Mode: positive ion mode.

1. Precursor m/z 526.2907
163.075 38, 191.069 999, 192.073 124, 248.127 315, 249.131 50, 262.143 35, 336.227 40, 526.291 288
Likely formula C29H39N3O6 ([M+H]+, ion C29H40N3O6+). Elutes at 4.5 min.
Structure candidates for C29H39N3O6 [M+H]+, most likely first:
  COc1ccc(C=CC(=O)NCCCCNCCCNC(=O)C=Cc2ccc(OC)c(OC)c2)cc1OC (in silico) (21%)
  other (79%)
Peaks:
  191.069: C11H11O3+
  248.127: C14H18NO3+
  526.291: precursor

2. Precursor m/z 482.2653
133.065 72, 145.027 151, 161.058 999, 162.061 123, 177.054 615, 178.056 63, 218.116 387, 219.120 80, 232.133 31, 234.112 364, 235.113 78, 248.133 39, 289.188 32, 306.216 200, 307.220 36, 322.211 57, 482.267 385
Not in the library, but it fragments like Caffeoyl,feruloyl-spermidine (COc1cc(C=CC(=O)NCCCCNCCCNC(=O)C=Cc2ccc(O)c(O)c2)ccc1O) offset by -1.9793 = +CH2 -O. So [M+H]+ of C27H35N3O5. The formula is firmer than the structure. Elutes at 4.4 min.
Peaks:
  161.058: C10H9O2+
  177.054: C10H9O3+
  218.116: C13H16NO2+
  289.188: C17H25N2O2+
  306.216: C17H28N3O2+
  322.211: C17H28N3O3+
  482.267: precursor

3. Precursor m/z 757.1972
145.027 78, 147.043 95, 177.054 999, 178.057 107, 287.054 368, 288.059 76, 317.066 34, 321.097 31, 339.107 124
Composition C36H37O18+; not identified further. Likely class: Flavonoids. Elutes at 4.5 min.
Peaks:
  145.027: C9H5O2+
  147.043: C9H7O2+
  177.054: C10H9O3+
  287.054: C15H11O6+
  339.107: C16H19O8+

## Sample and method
Source given for the study: food metagenome
Acquired on: maXis
Study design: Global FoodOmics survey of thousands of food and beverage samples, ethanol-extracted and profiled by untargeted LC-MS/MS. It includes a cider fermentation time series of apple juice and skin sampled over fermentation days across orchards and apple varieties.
Sample metadata: material: food; extract: ethanol-water; method: C18 reverse phase, positive ESI, maXis Impact HD
Dataset: GFOP - Food - Plate1-26;28
MassIVE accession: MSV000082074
